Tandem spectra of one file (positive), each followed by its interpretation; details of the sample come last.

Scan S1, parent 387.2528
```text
81.070,96 C6H9+
83.049,109 C5H7O+
95.085,97 C7H11+
97.065,120 C6H9O+
105.070,105 C8H9+
143.086,85 C11H11+
155.085,241 C12H11+
157.101,87 C12H13+
169.101,122 C13H13+
173.096,175 C12H13O+
183.117,238 C14H15+
195.117,146 C15H15+
197.132,111 C15H17+
210.140,148 C16H18+•
311.200,267 C21H27O2+ (C3H8O2 lost)
351.230,98 C24H31O2+ (2 H2O lost)
369.242,999 C24H33O3+ (H2O lost)
387.252,476 C24H35O4+ (precursor)
```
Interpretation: The ion is C24H35O4+. (p = 1.00). Elutes at 6.1 min.
Structure candidates, most likely first: 0.30 12alpha-hydroxy-3-oxochola-4,6-dien-24-oate, CC(CCC(=O)O)C1CCC2C3C=CC4=CC(=O)CCC4(C)C3CC(O)C12C as [M+H]+ | 0.05 7alpha,12alpha-dihydroxy-3-oxochol-4-en-24-oate, CC(CCC(=O)O)C1CCC2C3C(O)CC4=CC(=O)CCC4(C)C3CC(O)C12C as [M+H-H2O]+ | 0.65 none of these

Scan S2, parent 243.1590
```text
67.054,98 C5H7+
69.070,65 C5H9+
79.054,75 C6H7+
81.070,284 C6H9+
91.054,144 C7H7+
97.065,80 C6H9O+
105.070,164 C8H9+
107.085,65 C8H11+
119.085,175 C9H11+
121.101,102 C9H13+
123.117,146 C9H15+
133.101,79 C10H13+
147.117,601 C11H15+ (C2H8O4 lost)
157.101,144 C12H13+ (CH10O4 lost)
165.127,242 C11H17O+ (C2H6O3 lost)
175.112,170 C12H15O+ (CH8O3 lost)
193.122,124 C12H17O2+ (CH6O2 lost)
229.143,999 C12H21O4+ (CH2 lost)
```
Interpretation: The ion is C13H23O4+. (p = 1.00). Elutes at 6.1 min.

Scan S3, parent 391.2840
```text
81.070,145 C6H9+
93.070,119 C7H9+
95.085,133 C7H11+
105.070,147 C8H9+
107.085,156 C8H11+
109.101,82 C8H13+
119.085,115 C9H11+
121.101,93 C9H13+
131.085,89 C10H11+
133.101,129 C10H13+
145.101,135 C11H13+
147.117,115 C11H15+
159.117,125 C12H15+
213.164,133 C16H21+
331.263,86
337.251,84 C24H33O+ (3 H2O lost)
355.262,999 C24H35O2+ (2 H2O lost)
373.273,172 C24H37O3+ (H2O lost)
```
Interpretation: C24H40O5, seen as [M+H-H2O]+. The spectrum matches cholic acid, C1C(O)C2C(CC(O)C3(C)C(C(C)CCC(=O)O)CCC23)C2(C)CCC(O)CC12 (MSI level 2). A positional isomer or stereoisomer could give the same spectrum. Elutes at 6.1 min.

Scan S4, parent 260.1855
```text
67.054,55 C5H7+
81.070,146 C6H9+
91.054,73 C7H7+
93.070,38
97.065,51 C6H9O+
105.070,86 C8H9+
107.085,37
119.085,102 C9H11+
121.101,62 C9H13+
123.117,103 C9H15+
133.101,37
147.117,362 C11H15+
157.101,101 C12H13+
165.127,155 C11H17O+ (C2H9NO3 lost)
175.112,104 C12H15O+ (CH11NO3 lost)
193.122,84 C12H17O2+ (CH9NO2 lost)
229.143,999 C12H21O4+ (CH5N lost)
243.159,161 C13H23O4+ (NH3 lost)
```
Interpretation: The ion is C13H26NO4+. (p = 1.00). Elutes at 6.1 min.

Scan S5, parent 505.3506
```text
55.054,487 C4H7+
67.054,526 C5H7+
69.070,444 C5H9+
71.085,400
79.054,525 C6H7+
81.070,999 C6H9+
93.070,716 C7H9+
95.085,837 C7H11+
105.070,440 C8H9+
107.085,733 C8H11+
109.101,389 C8H13+
119.085,403 C9H11+
121.101,476 C9H13+
133.101,406 C10H13+
459.347,515
469.332,438
487.341,969
505.357,433 C30H49O6+ (precursor)
```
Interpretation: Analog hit: Ergosta-7,24(28)-dien-6-one, 2,3,14,20,22-pentahydroxy-, (2beta,3beta,5beta,22R)- | C=C(CC(O)C(C)(O)C1CCC2(O)C3=CC(=O)C4CC(O)C(O)CC4(C)C3CCC12C)C(C)C | [M+H]+ | delta +28.0313 | +C2H4. 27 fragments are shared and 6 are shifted. So [M+H]+ of C30H48O6. The link is tentative. Elutes at 6.2 min.

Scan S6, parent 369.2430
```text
81.070,136 C6H9+
93.070,99 C7H9+
95.085,135 C7H11+
97.065,111 C6H9O+
105.070,193 C8H9+
107.085,102 C8H11+
119.086,104 C9H11+
131.085,103 C10H11+
143.085,87 C11H11+
145.101,107 C11H13+
155.085,146 C12H11+
173.096,187 C12H13O+
197.132,144 C15H17+
215.143,95 C15H19O+
233.153,161 C15H21O2+
333.219,108
351.232,102 C24H31O2+ (H2O lost)
369.242,999 C24H33O3+ (precursor)
```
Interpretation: Ion formula probably C24H33O3+. (p = 0.54) Possibly an in-source product of S1. Elutes at 6.1 min.

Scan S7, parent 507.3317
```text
55.055,130 C4H7+
67.054,164 C5H7+
69.070,113 C5H9+
71.086,269 C5H11+
79.054,115 C6H7+
81.070,211 C6H9+
83.085,94 C6H11+
91.054,87 C7H7+
93.070,139 C7H9+
95.085,166 C7H11+
97.101,79 C7H13+
99.080,126 C6H11O+
105.070,114 C8H9+
107.085,139 C8H11+
109.101,89 C8H13+
119.085,105 C9H11+
121.101,83 C9H13+
507.331,999 C29H47O7+ (precursor)
```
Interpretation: Level 4: C29H46O7 | [M+H]+. Elutes at 6.2 min.

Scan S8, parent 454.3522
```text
55.054,108 C4H7+
67.054,151 C5H7+
69.070,106 C5H9+
71.085,75 C5H11+
79.054,95 C6H7+
81.070,210 C6H9+
91.054,92 C7H7+
93.070,127 C7H9+
95.085,168 C7H11+
105.070,96 C8H9+
107.085,143 C8H11+
109.101,115 C8H13+
119.086,148 C9H11+
123.117,96 C9H15+
133.101,88 C10H13+
155.086,82 C12H11+
355.263,115 C24H35O2+ (C2H13NO3 lost)
454.351,999 C26H48NO5+ (precursor)
```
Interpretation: Ion formula probably C26H48NO5+. (p = 0.80). Elutes at 6.1 min.

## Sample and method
Sample origin: Mus musculus
Mass spectrometer: Q Exactive
Data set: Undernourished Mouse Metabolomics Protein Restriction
